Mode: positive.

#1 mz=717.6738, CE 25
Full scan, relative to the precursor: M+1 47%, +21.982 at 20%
79.0546	1	C6H7+
81.0702	10	C6H9+
83.0859	12	C6H11+
85.1015	12	C6H13+
93.0701	2	C7H9+
95.0858	14	C7H11+
97.1013	12	C7H13+
99.1167	2	C7H15+
107.0855	1	C8H11+
109.1012	9	C8H13+
111.1170	7	C8H15+
113.1324	1	C8H17+
121.1011	4	C9H13+
123.1169	6	C9H15+
125.1323	2	C9H17+
127.1485	1	C9H19+
135.1167	4	C10H15+
137.1322	2	C10H17+
139.1478	1	C10H19+
149.1324	2	C11H17+
151.1481	2	C11H19+
163.1474	1	C12H19+
169.1945	1	C12H25+
184.0727	6	C9H12O4+•
247.2414	2	C18H31+
265.2514	5
453.4242	1
717.6754	100	C47H89O4+ precursor
Result: Level 4: C47H89O4+. It comes off at 1142 s.

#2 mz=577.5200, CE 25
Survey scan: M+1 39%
79.0544	1	C6H7+
81.0702	12	C6H9+
83.0858	12	C6H11+
85.0647	1	C5H9O+
85.1015	9	C6H13+
93.0701	2	C7H9+
95.0857	20	C7H11+
97.1014	9	C7H13+
99.1166	1	C7H15+
107.0856	2	C8H11+
109.1012	11	C8H13+
111.0802	1	C7H11O+
111.1167	4	C8H15+
121.1010	5	C9H13+
123.1168	5	C9H15+
125.1325	1	C9H17+
135.1166	6	C10H15+
137.1321	3	C10H17+
149.1322	3	C11H17+
151.1479	2	C11H19+
163.1475	1	C12H19+
165.1633	2	C12H21+
221.2253	1
239.2364	7	C16H31O+
247.2411	3
265.2517	8
313.2729	1	C19H37O3+
577.5167	100	C37H69O4+ precursor
Result: Ion formula C37H69O4+; adduct and structure open. Class: Glycerolipids. It comes off at 1142 s.

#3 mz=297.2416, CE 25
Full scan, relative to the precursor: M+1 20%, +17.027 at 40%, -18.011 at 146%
79.0546	6	C6H7+
80.9481	6
81.0702	17	C6H9+
83.0858	10	C6H11+
85.1015	6	C6H13+
90.9769	16
93.0703	6	C7H9+
95.0857	28	C7H11+
97.1014	7	C7H13+
107.0858	7	C8H11+ (C10H22O3 lost)
109.1012	19	C8H13+ (C10H20O3 lost)
121.1012	17	C9H13+ (C9H20O3 lost)
123.1170	10	C9H15+ (C9H18O3 lost)
135.0803	6	C9H11O+ (C9H22O2 lost)
135.1168	13	C10H15+ (C8H18O3 lost)
137.1322	7	C10H17+ (C8H16O3 lost)
141.1266	8	C9H17O+ (C9H16O2 lost)
149.1324	7	C11H17+ (C7H16O3 lost)
155.1432	6	C10H19O+ (C8H14O2 lost)
169.1588	10	C11H21O+ (C7H12O2 lost)
183.1739	12	C12H23O+ (C6H10O2 lost)
233.2262	11	C17H29+ (CH2O2 + H2O lost)
243.2103	15	C18H27+ (3 H2O lost)
251.2361	17	C17H31O+ (CH2O2 lost)
256.2628	23
261.2209	20	C18H29O+ (2 H2O lost)
279.2312	100	C18H31O2+ (H2O lost)
297.2420	22	C18H33O3+ precursor
Result: Ion formula C18H33O3+; adduct and structure open. It comes off at 1141 s.

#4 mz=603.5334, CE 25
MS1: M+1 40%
79.0547	2	C6H7+
81.0702	15	C6H9+
83.0859	14	C6H11+
85.1015	2	C6H13+
93.0700	3	C7H9+
95.0857	20	C7H11+
97.1014	12	C7H13+
99.0805	1	C6H11O+
107.0856	3	C8H11+
109.1012	13	C8H13+
111.0805	1	C7H11O+
111.1168	7	C8H15+
113.0961	1	C7H13O+
121.1011	12	C9H13+
123.1167	5	C9H15+
125.1325	1	C9H17+
135.1166	11	C10H15+
137.1322	2	C10H17+
139.1114	1	C9H15O+
149.1322	6	C11H17+
151.1478	2	C11H19+
153.1270	1	C10H17O+
163.1476	2	C12H19+
165.1636	2	C12H21+
247.2415	5	C18H31+
265.2520	17	C18H33O+
339.2888	1	C21H39O3+
603.5331	100	C39H71O4+ precursor
Result: Ion formula C39H71O4+; adduct and structure open. Class: Glycerolipids. It comes off at 1142 s.

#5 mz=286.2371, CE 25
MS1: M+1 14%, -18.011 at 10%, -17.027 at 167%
80.9482	13
81.0703	7	C6H9+
82.9451	9
85.1013	3
90.9769	12
95.0860	9	C7H11+ (C9H21NO3 lost)
97.0649	4
109.1011	5	C8H13+ (C8H19NO3 lost)
113.0958	3
121.1010	5	C9H13+ (C7H19NO3 lost)
123.1164	4	C9H15+ (C7H17NO3 lost)
127.1117	4
135.1164	6	C10H15+ (C6H17NO3 lost)
141.1272	12	C9H17O+ (C7H15NO2 lost)
155.1427	14	C10H19O+ (C6H13NO2 lost)
169.1580	3
205.1949	9	C15H25+ (CH7NO3 lost)
215.1794	8	C16H23+ (H9NO3 lost)
223.2048	17	C15H27O+ (CH5NO2 lost)
226.1797	10	C13H24NO2+ (C3H8O lost)
233.1892	14	C16H25O+ (2 H2O + NH3 lost)
240.2319	3
251.1999	100	C16H27O2+ (H2O + NH3 lost)
258.2790	4
269.2105	90	C16H29O3+ (NH3 lost)
Result: Ion C16H32NO3+, likely [M+NH4]+ of C16H28O3; structure open. It comes off at 1141 s.

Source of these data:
Species: Homo sapiens
Instrument: ABI Sciex 6600 TripleTOF
Strain: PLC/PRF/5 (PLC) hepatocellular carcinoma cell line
Material: Cultured cells
Genotype: wild type
Sample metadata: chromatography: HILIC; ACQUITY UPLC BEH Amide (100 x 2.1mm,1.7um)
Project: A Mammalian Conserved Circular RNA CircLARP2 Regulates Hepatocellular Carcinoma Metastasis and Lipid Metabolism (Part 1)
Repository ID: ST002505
